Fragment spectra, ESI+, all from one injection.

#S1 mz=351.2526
1) 67.0547   88 = C5H7+
2) 69.0704   94 = C5H9+
3) 71.0497   93 = C4H7O+
4) 79.0547   71 = C6H7+
5) 81.0702   87 = C6H9+
6) 93.0703   63 = C7H9+
7) 95.0860   63 = C7H11+
8) 105.0698   88 = C8H9+
9) 107.0857   90 = C8H11+
10) 109.1015   162 = C8H13+
11) 119.0856   77 = C9H11+
12) 121.1015   65 = C9H13+
13) 137.0959   174 = C9H13O+
14) 147.1167   83 = C11H15+
15) 151.0755   102 = C9H11O2+
16) 151.1118   138 = C10H15O+
17) 155.1066   87 = C9H15O2+
18) 161.1331   88 = C12H17+
19) 173.1171   234 = C9H17O3+
20) 177.1271   140 = C12H17O+
21) 241.1955   80 = C18H25+
22) 259.2056   149 = C18H27O+
23) 293.2951   70
24) 295.1894   83
25) 319.2263   1000 = C20H31O3+
26) 320.2290   136
27) 333.2449   64
28) 351.2530   289 = precursor
Annotation: The ion is C21H35O4+. Confidence 1.00. Retention time: 1223 s.

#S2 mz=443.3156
1) 69.0703   69 = C5H9+
2) 71.0861   32
3) 81.0704   121 = C6H9+
4) 83.0859   73 = C6H11+
5) 95.0858   135 = C7H11+
6) 109.1013   122 = C8H13+
7) 121.0650   32
8) 123.1167   78 = C9H15+
9) 137.1326   42 = C10H17+
10) 215.1061   49
11) 215.1443   42 = C15H19O+
12) 220.0937   32
13) 233.1172   55 = C14H17O3+
14) 275.1183   31
15) 315.2320   1000 = C21H31O2+
16) 315.2691   47 = C22H35O+
17) 316.2353   103
18) 341.2457   33
19) 397.3077   141
20) 415.3188   81
21) 425.3051   109 = C28H41O3+
22) 443.3153   481 = precursor
Annotation: The ion is C28H43O4+. Confidence 0.99. Retention time: 1202 s.

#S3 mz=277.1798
1) 57.0706   61 = C4H9+
2) 159.0805   18 = C11H11O+
3) 159.1168   23 = C12H15+
4) 161.0957   38 = C11H13O+
5) 183.1172   28 = C14H15+
6) 201.1281   21 = C14H17O+
7) 221.1173   110 = C13H17O3+
8) 222.1206   18
9) 235.1693   460 = C15H23O2+
10) 236.1723   49
11) 277.1799   1000 = precursor
Annotation: The ion is C17H25O3+. Confidence 0.99. Retention time: 1194 s.

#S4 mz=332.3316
1) 58.0658   34 = C3H8N+
2) 71.0860   36 = C5H11+
3) 74.0605   18
4) 79.0546   10 = C6H7+
5) 81.0702   12 = C6H9+
6) 91.0546   138 = C7H7+
7) 93.0703   17 = C7H9+
8) 95.0859   17 = C7H11+
9) 99.0806   22
10) 105.0702   14 = C8H9+
11) 122.0813   25
12) 123.0801   37
13) 133.0649   13
14) 137.0599   16
15) 151.0755   21
16) 163.1115   10
17) 199.1120   19
18) 217.1225   13
19) 223.0634   81
20) 224.0647   12
21) 225.0433   18
22) 231.1385   14
23) 240.2686   109 = C16H34N+
24) 241.2717   12
25) 297.1837   36
26) 299.0629   16
27) 315.1958   39
28) 332.3311   1000 = precursor
Annotation: The ion is C23H42N+. Confidence 0.99. Retention time: 1192 s.

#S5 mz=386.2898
1) 67.0548   206 = C5H7+
2) 69.0704   129 = C5H9+
3) 71.0495   198 = C4H7O+
4) 79.0545   116 = C6H7+
5) 81.0702   175 = C6H9+
6) 83.0863   100 = C6H11+
7) 91.0545   160 = C7H7+
8) 93.0702   243 = C7H9+
9) 95.0860   126 = C7H11+
10) 107.0854   111 = C8H11+
11) 109.0648   98 = C7H9O+
12) 111.0803   193 = C7H11O+
13) 119.0858   97 = C9H11+
14) 121.1016   250 = C9H13+
15) 131.0857   101 = C10H11+
16) 137.0596   203 = C8H9O2+
17) 139.0754   1000 = C8H11O2+
18) 157.0858   326 = C8H13O3+
19) 161.0964   162 = C11H13O+
20) 163.1481   451 = C12H19+
21) 195.1741   261 = C13H23O+
22) 267.9796   91
23) 283.2078   89
24) 301.2162   378 = C20H29O2+
25) 344.8061   87
26) 355.1765   501
27) 365.1602   88
28) 373.1864   672
Annotation: Likely formula C21H36O5 ([M+NH4]+, ion C21H40NO5+). Confidence 0.92. Retention time: 1198 s.

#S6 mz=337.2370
1) 55.0549   54 = C4H7+
2) 67.0548   81 = C5H7+
3) 69.0705   59 = C5H9+
4) 79.0546   68 = C6H7+
5) 81.0705   64 = C6H9+
6) 83.0861   57 = C6H11+
7) 93.0702   83 = C7H9+
8) 95.0859   86 = C7H11+
9) 97.1016   87 = C7H13+
10) 107.0859   88 = C8H11+
11) 109.0651   57 = C7H9O+
12) 109.1014   49 = C8H13+
13) 119.0859   51 = C9H11+
14) 123.0806   85 = C8H11O+
15) 125.0960   104 = C8H13O+
16) 135.1169   71 = C10H15+
17) 137.0601   70 = C8H9O2+
18) 147.0804   92 = C10H11O+
19) 161.0957   73 = C11H13O+
20) 179.1070   58 = C11H15O2+
21) 189.1122   55 = C9H17O4+
22) 191.1428   54 = C13H19O+
23) 217.1584   57 = C15H21O+
24) 301.2158   191 = C20H29O2+
25) 309.2431   62 = C19H33O3+
26) 319.2271   450 = C20H31O3+
27) 320.2303   59
28) 337.2375   1000 = precursor
Annotation: Likely formula C20H32O4 ([M+H]+, ion C20H33O4+). Confidence 0.79. Retention time: 1218 s.
Ranked candidates for C20H32O4 [M+H]+: Bicyclo Prostaglandin E1, CCCCC1C(=O)CCC2C(CCCCCCC(=O)O)C(=O)CC12 (18%); PGB1, CCCCCC(O)C=CC1=C(CCCCCCC(=O)O)C(=O)CC1 (12%); not listed (70%)

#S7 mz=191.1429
1) 57.0340   64 = C3H5O+
2) 67.0547   149 = C5H7+
3) 79.0547   244 = C6H7+
4) 81.0703   294 = C6H9+
5) 83.0496   150 = C5H7O+
6) 84.9600   95
7) 91.0546   300 = C7H7+
8) 93.0702   277 = C7H9+
9) 95.0858   234 = C7H11+
10) 105.0702   240 = C8H9+
11) 105.9631   75
12) 107.0858   213 = C8H11+
13) 109.1013   81 = C8H13+
14) 117.0701   265 = C9H9+
15) 119.0859   127 = C9H11+
16) 121.0647   58 = C8H9O+
17) 121.1012   249 = C9H13+
18) 131.0856   491 = C10H11+
19) 133.1015   121 = C10H13+
20) 135.0804   160 = C9H11O+
21) 135.1167   88 = C10H15+
22) 145.1013   225 = C11H13+
23) 147.1168   245 = C11H15+
24) 163.0277   228
25) 163.1483   134 = C12H19+
26) 173.1325   575 = C13H17+
27) 181.0385   104
28) 191.1431   1000 = precursor
Annotation: The ion is C13H19O+. Confidence 1.00. Retention time: 1217 s.

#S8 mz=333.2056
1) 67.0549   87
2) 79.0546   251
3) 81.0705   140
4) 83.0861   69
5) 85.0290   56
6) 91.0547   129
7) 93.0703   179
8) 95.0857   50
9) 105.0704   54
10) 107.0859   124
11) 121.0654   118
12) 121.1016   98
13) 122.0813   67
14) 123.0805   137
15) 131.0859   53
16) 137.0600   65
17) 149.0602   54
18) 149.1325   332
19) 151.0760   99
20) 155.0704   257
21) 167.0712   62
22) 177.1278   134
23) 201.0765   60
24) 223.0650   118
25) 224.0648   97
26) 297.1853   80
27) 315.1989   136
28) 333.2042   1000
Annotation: Unknown. Retention time: 1202 s.

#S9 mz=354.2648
1) 55.0548   103 = C4H7+
2) 59.0496   105 = C3H7O+
3) 67.0546   162 = C5H7+
4) 69.0704   100 = C5H9+
5) 79.0544   151 = C6H7+
6) 81.0702   280 = C6H9+
7) 83.0858   131 = C6H11+
8) 84.0812   144
9) 93.0702   318 = C7H9+
10) 95.0857   223 = C7H11+
11) 103.0756   1000 = C5H11O2+
12) 105.0703   122 = C8H9+
13) 107.0856   129 = C8H11+
14) 109.0649   121 = C7H9O+
15) 119.0859   105 = C9H11+
16) 121.1011   130 = C9H13+
17) 135.1168   110 = C10H15+
18) 137.0599   476 = C8H9O2+
19) 149.1322   192 = C11H17+
20) 175.1482   136 = C13H19+
21) 185.1325   120 = C14H17+
22) 189.1643   158 = C14H21+
23) 199.1119   102
24) 255.2105   120 = C19H27+
25) 265.1949   140 = C20H25+
26) 283.2047   104
27) 301.2161   370 = C20H29O2+
28) 319.2255   148
Annotation: Likely formula C20H32O4 ([M+NH4]+, ion C20H36NO4+). Confidence 0.93. Retention time: 1202 s.

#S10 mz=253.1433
1) 57.0705   238 = C4H9+
2) 84.9601   51
3) 100.9545   40
4) 117.1369   31
5) 119.0858   38
6) 123.0442   66 = C7H7O2+
7) 137.0599   80 = C8H9O2+
8) 164.0726   34
9) 165.0547   1000 = C9H9O3+
10) 166.0581   53
11) 197.0813   97 = C10H13O4+
12) 221.1173   322 = C13H17O3+
Annotation: Likely formula C14H20O4 ([M+H]+, ion C14H21O4+). Confidence 0.98. Retention time: 1197 s.

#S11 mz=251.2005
1) 57.0703   47 = C4H9+
2) 59.0498   75 = C3H7O+
3) 67.0548   638 = C5H7+
4) 81.0703   787 = C6H9+
5) 93.0707   53 = C7H9+
6) 95.0858   895 = C7H11+
7) 107.0854   69 = C8H11+
8) 109.1014   1000 = C8H13+
9) 110.1046   82
10) 116.0326   60
11) 121.1014   108 = C9H13+
12) 123.1170   434 = C9H15+
13) 131.0849   58 = C10H11+
14) 133.1006   76 = C10H13+
15) 135.1164   94 = C10H15+
16) 137.0960   79 = C9H13O+
17) 137.1319   95 = C10H17+
18) 145.1012   63
19) 149.1329   76 = C11H17+
20) 153.0894   53
21) 173.1328   68 = C13H17+
22) 177.1271   55 = C12H17O+
23) 177.8547   57
24) 191.1797   215 = C14H23+
25) 195.1384   88 = C12H19O2+
26) 215.1802   86 = C16H23+
27) 233.1901   160 = C16H25O+
28) 251.2008   515 = precursor
Annotation: The ion is C16H27O2+. Likely class: Fatty Acyls. Confidence 1.00. Retention time: 1212 s.

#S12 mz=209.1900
1) 55.0549   41 = C4H7+
2) 57.0704   75 = C4H9+
3) 69.0703   81 = C5H9+
4) 83.0494   82 = C5H7O+
5) 83.0860   60 = C6H11+
6) 84.9601   66
7) 95.0858   78 = C7H11+
8) 101.0630   47
9) 102.9709   52
10) 111.0807   86 = C7H11O+
11) 121.1011   46 = C9H13+
12) 125.0963   78 = C8H13O+
13) 145.0484   45
14) 153.1272   149 = C10H17O+
15) 167.1428   129 = C11H19O+
16) 194.9736   67
17) 206.1061   43
18) 209.1900   1000 = precursor
Annotation: The ion is C14H25O+. Confidence 0.99. Retention time: 1228 s.

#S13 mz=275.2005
1) 56.9654   56
2) 57.0705   122 = C4H9+
3) 67.0547   79 = C5H7+
4) 69.0704   54 = C5H9+
5) 71.0860   67 = C5H11+
6) 81.0701   75 = C6H9+
7) 83.0861   52 = C6H11+
8) 85.1016   62 = C6H13+
9) 91.0546   158 = C7H7+
10) 93.0702   48 = C7H9+
11) 95.0857   146 = C7H11+
12) 105.0701   108 = C8H9+
13) 109.1015   111 = C8H13+
14) 119.0856   151 = C9H11+
15) 121.1015   56 = C9H13+
16) 131.0856   57 = C10H11+
17) 133.1011   178 = C10H13+
18) 145.1012   52 = C11H13+
19) 147.1166   128 = C11H15+
20) 159.1171   73 = C12H15+
21) 161.1324   93 = C12H17+
22) 173.1325   73 = C13H17+
23) 183.1171   62
24) 183.1742   105 = C12H23O+
25) 239.1788   60
26) 257.1883   69
27) 257.2123   110
28) 275.2003   1000 = precursor
Annotation: The ion is C18H27O2+. Likely class: Fatty Acyls. Confidence 1.00. Retention time: 1234 s.

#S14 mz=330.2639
1) 55.0549   48 = C4H7+
2) 57.0340   71 = C3H5O+
3) 67.0547   258 = C5H7+
4) 69.0704   103 = C5H9+
5) 79.0547   41 = C6H7+
6) 81.0702   205 = C6H9+
7) 83.0861   65 = C6H11+
8) 88.0397   51
9) 91.0546   38
10) 93.0703   70 = C7H9+
11) 95.0859   105 = C7H11+
12) 107.0856   45 = C8H11+
13) 109.1013   298 = C8H13+
14) 119.0857   56 = C9H11+
15) 121.1013   48 = C9H13+
16) 123.1172   85 = C9H15+
17) 133.1011   44 = C10H13+
18) 137.0961   56 = C9H13O+
19) 139.1116   78 = C9H15O+
20) 147.1164   42 = C11H15+
21) 155.1066   197 = C9H15O2+
22) 173.1172   1000 = C9H17O3+
23) 174.1200   48
24) 193.1221   47
25) 203.1954   79
26) 211.1332   43
27) 277.2166   124 = C18H29O2+
28) 295.2260   73
Annotation: Likely formula C18H32O4 ([M+NH4]+, ion C18H36NO4+). Confidence 0.95. Retention time: 1190 s.

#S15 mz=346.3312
1) 56.0500   19 = C3H6N+
2) 57.0703   10 = C4H9+
3) 58.0656   16 = C3H8N+
4) 69.0451   12
5) 71.0860   10 = C5H11+
6) 74.0603   21 = C3H8NO+
7) 85.1013   7 = C6H13+
8) 86.0603   6 = C4H8NO+
9) 88.0759   7 = C4H10NO+
10) 118.0862   12 = C5H12NO2+
11) 122.0813   43 = C4H12NO3+
12) 131.0841   6
13) 203.1951   18
14) 204.2041   29
15) 235.0089   39
16) 253.0193   61
17) 291.0711   9
18) 298.2798   8
19) 298.3111   103 = C19H40NO+
20) 299.0616   8
21) 299.3143   10
22) 309.0820   14
23) 328.3211   18 = C20H42NO2+
24) 346.3321   1000 = precursor
Annotation: The ion is C20H44NO3+. Confidence 1.00. Retention time: 1235 s.

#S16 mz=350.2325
1) 69.0700   80 = C5H9+
2) 79.0547   88 = C6H7+
3) 81.0704   108 = C6H9+
4) 93.0704   105 = C7H9+
5) 95.0857   284 = C7H11+
6) 105.0701   195 = C8H9+
7) 107.0858   121 = C8H11+
8) 121.0654   79 = C8H9O+
9) 121.1010   83 = C9H13+
10) 123.0805   727 = C8H11O+
11) 133.0650   81 = C9H9O+
12) 133.1018   85 = C10H13+
13) 137.0597   103 = C8H9O2+
14) 149.0962   83 = C10H13O+
15) 151.0755   731 = C9H11O2+
16) 163.1120   160 = C11H15O+
17) 165.1276   98 = C11H17O+
18) 171.1192   142
19) 191.1061   180 = C12H15O2+
20) 213.1273   102
21) 231.1380   235 = C15H19O2+
22) 269.1896   159 = C19H25O+
23) 273.1857   113 = C18H25O2+
24) 287.2009   137 = C19H27O2+
25) 297.1863   406 = C20H25O2+
26) 315.1954   1000 = C20H27O3+
27) 316.1991   187
28) 333.2063   364 = C20H29O4+
Annotation: Likely formula C20H28O4 ([M+NH4]+, ion C20H32NO4+). Confidence 0.98. Retention time: 1195 s.

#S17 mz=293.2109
1) 67.0546   228 = C5H7+
2) 69.0704   301 = C5H9+
3) 79.0545   157 = C6H7+
4) 81.0703   274 = C6H9+
5) 91.0545   168 = C7H7+
6) 93.0701   340 = C7H9+
7) 95.0857   203 = C7H11+
8) 101.0599   172 = C5H9O2+
9) 105.0701   188 = C8H9+
10) 107.0853   130 = C8H11+
11) 117.0697   129 = C9H9+
12) 119.0854   175 = C9H11+
13) 121.1011   152 = C9H13+
14) 131.0856   156 = C10H11+
15) 135.1164   134 = C10H15+
16) 143.0701   139 = C7H11O3+
17) 145.1011   193 = C11H13+
18) 147.1167   136 = C11H15+
19) 149.1326   329 = C11H17+
20) 159.1167   216 = C12H15+
21) 173.1324   231 = C13H17+
22) 177.1271   197 = C12H17O+
23) 191.1421   149
24) 229.1952   234 = C17H25+
25) 247.2059   131 = C17H27O+
26) 257.1899   265 = C18H25O+
27) 275.2003   647 = C18H27O2+
28) 293.2102   1000 = precursor
Annotation: The ion is C18H29O3+. Confidence 1.00. Retention time: 1190 s.

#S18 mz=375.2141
1) 357.2046   1000 = C20H30NaO4+
2) 358.2091   125
3) 375.2157   720 = precursor
Annotation: Likely formula C20H32O5 ([M+Na]+, ion C20H32NaO5+). Confidence 0.95. Retention time: 1204 s.
Ranked candidates for C20H32O5 [M+Na]+: Prostaglandin E2, CCCCCC(O)C=CC1C(O)CC(=O)C1CC=CCCCC(=O)O (49%); PGI2, CCCCCC(O)C=CC1C(O)CC2OC(=CCCCC(=O)O)CC21 (25%); PGD2 (LMFA03010004), CCCCCC(O)C=CC1C(=O)CC(O)C1CC=CCCCC(=O)O (10%); not listed (16%)

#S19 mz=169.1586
1) 69.0704   59 = C5H9+
2) 71.0496   1000 = C4H7O+
3) 81.0701   84 = C6H9+
4) 93.0700   37
5) 95.0856   110 = C7H11+
6) 106.9437   78
7) 107.0858   49 = C8H11+
8) 108.9594   59
9) 109.0651   31
10) 109.1014   68 = C8H13+
11) 123.1172   59 = C9H15+
12) 124.9539   43
13) 146.0669   39
14) 151.1120   37
15) 163.9776   34
Annotation: Likely formula C11H20O ([M+H]+, ion C11H21O+). Confidence 0.99. Retention time: 1222 s.
Ranked candidates for C11H20O [M+H]+: 2-undecenal, CCCCCCCCC=CC=O (10%); undec-3-en-2-one, CCCCCCCC=CC(C)=O (4%); not listed (86%)

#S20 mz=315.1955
1) 79.0546   113 = C6H7+
2) 81.0704   57 = C6H9+
3) 95.0859   240 = C7H11+
4) 105.0702   257 = C8H9+
5) 107.0859   80 = C8H11+
6) 123.0805   1000 = C8H11O+
7) 131.0857   62 = C10H11+
8) 133.0649   152 = C9H9O+
9) 145.1013   64 = C11H13+
10) 149.0601   54 = C9H9O2+
11) 149.0963   73 = C10H13O+
12) 151.0754   640 = C9H11O2+
13) 163.1117   258 = C11H15O+
14) 165.1275   63 = C11H17O+
15) 185.1325   63 = C14H17+
16) 187.1118   58 = C13H15O+
17) 191.1067   265 = C12H15O2+
18) 203.1434   73 = C14H19O+
19) 205.1223   60 = C13H17O2+
20) 213.1275   178 = C15H17O+
21) 231.1380   211 = C15H19O2+
22) 269.1899   100 = C19H25O+
23) 273.1847   55 = C18H25O2+
24) 279.1746   76 = C20H23O+
25) 287.2009   75 = C19H27O2+
26) 297.1851   296 = C20H25O2+
27) 298.1881   58
28) 315.1955   635 = precursor
Annotation: The ion is C20H27O3+. Confidence 0.99. Retention time: 1195 s.

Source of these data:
Organism: Pavona decussata
Instrument: ThermoTM Q-ExactiveTM mass spectrometer
Preparation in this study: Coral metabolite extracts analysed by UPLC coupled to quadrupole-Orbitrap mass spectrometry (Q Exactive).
Material: coral
Data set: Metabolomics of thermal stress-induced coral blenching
